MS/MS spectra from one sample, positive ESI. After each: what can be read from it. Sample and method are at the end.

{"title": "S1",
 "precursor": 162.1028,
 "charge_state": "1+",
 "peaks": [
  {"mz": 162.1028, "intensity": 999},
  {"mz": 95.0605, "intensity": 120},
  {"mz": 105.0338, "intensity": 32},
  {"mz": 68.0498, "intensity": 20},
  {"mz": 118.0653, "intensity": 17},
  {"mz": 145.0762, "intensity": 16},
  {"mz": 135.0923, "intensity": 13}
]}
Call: Likely formula C9H11N3 ([M+H]+, ion C9H12N3+). Confidence 0.78. Retention 36 s.
Assigned peaks: 68.0498 C4H6N+; 95.0605 C5H7N2+; 118.0653 C8H8N+; 135.0923 C8H11N2+; 145.0762 C9H9N2+; 162.1028 C9H12N3+ (precursor)

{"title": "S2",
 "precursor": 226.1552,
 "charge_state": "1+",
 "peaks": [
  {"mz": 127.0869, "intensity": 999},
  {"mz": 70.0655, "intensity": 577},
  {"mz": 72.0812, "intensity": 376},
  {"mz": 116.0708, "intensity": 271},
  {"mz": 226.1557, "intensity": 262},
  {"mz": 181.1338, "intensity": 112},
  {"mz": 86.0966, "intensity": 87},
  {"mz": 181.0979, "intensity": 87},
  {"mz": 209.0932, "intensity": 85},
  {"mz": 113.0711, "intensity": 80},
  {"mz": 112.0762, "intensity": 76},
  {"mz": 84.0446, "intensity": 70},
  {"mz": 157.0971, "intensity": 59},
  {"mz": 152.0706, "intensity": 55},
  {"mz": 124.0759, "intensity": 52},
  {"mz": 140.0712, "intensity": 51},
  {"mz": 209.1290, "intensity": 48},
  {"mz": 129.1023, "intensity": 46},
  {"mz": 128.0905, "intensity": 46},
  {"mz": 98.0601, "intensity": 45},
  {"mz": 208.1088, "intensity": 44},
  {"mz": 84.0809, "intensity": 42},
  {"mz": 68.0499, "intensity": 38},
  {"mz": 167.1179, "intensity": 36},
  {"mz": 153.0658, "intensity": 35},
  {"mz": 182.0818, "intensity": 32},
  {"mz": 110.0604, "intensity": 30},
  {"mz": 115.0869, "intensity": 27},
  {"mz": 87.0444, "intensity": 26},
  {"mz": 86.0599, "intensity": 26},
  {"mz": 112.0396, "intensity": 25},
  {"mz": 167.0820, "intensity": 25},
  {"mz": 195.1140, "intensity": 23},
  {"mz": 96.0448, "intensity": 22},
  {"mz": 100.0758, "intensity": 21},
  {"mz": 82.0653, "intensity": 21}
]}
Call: Composition C11H20N3O2+; not identified further. Confidence 0.97. Retention 38 s.
Assigned peaks: 70.0655 C4H8N+; 72.0812 C4H10N+; 84.0446 C4H6NO+; 84.0809 C5H10N+; 86.0966 C5H12N+; 98.0601 C5H8NO+; 112.0762 C6H10NO+; 113.0711 C5H9N2O+; 116.0708 C5H10NO2+; 124.0759 C7H10NO+; 127.0869 C6H11N2O+; 129.1023 C6H13N2O+; 140.0712 C7H10NO2+; 152.0706 C8H10NO2+; 157.0971 C7H13N2O2+; 181.0979 C9H13N2O2+; 181.1338 C10H17N2O+; 209.1290 C11H17N2O2+; 226.1557 C11H20N3O2+ (precursor)

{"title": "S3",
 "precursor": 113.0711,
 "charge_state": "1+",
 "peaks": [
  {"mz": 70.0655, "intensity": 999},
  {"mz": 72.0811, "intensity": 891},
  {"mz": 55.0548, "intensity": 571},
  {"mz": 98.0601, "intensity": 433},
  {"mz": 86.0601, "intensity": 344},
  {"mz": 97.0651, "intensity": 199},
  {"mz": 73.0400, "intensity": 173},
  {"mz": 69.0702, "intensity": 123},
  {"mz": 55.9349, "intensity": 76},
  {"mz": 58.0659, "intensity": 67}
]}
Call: Composition C5H9N2O+; not identified further. Confidence 0.97. Retention 39 s.
Assigned peaks: 55.0548 C4H7+; 58.0659 C3H8N+; 70.0655 C4H8N+; 73.0400 C2H5N2O+; 86.0601 C4H8NO+

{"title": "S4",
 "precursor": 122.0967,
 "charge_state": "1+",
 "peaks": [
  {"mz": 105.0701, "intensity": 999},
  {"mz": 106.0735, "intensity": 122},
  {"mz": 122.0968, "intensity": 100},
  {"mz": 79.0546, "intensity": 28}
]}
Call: Composition C8H12N+; not identified further. Confidence 1.00. Retention 39 s.
Assigned peaks: 105.0701 C8H9+; 122.0968 C8H12N+ (precursor)

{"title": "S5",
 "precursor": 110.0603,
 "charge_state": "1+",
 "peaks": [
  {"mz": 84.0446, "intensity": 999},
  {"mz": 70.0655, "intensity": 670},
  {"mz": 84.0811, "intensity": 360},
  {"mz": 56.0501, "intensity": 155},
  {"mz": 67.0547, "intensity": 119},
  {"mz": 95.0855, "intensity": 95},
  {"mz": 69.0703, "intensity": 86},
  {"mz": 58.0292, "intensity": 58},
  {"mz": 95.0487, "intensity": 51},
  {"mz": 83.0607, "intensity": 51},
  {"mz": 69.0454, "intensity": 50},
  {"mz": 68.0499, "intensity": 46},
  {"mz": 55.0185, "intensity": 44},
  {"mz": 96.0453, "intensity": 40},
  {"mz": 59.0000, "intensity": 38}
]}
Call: Composition C6H8NO+; not identified further. Confidence 1.00. Retention 42 s.
Assigned peaks: 55.0185 C3H3O+; 56.0501 C3H6N+; 58.0292 C2H4NO+; 67.0547 C5H7+; 68.0499 C4H6N+; 84.0446 C4H6NO+

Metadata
Organism or sample type: Homo sapiens
Instrument: Q Exactive
Study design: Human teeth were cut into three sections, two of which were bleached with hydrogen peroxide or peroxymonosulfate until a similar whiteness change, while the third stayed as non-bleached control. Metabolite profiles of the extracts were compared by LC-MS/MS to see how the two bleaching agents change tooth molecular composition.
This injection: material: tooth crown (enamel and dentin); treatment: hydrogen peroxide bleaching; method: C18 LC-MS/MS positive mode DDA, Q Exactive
Dataset: phase 3 300 human teeth samples
Accession: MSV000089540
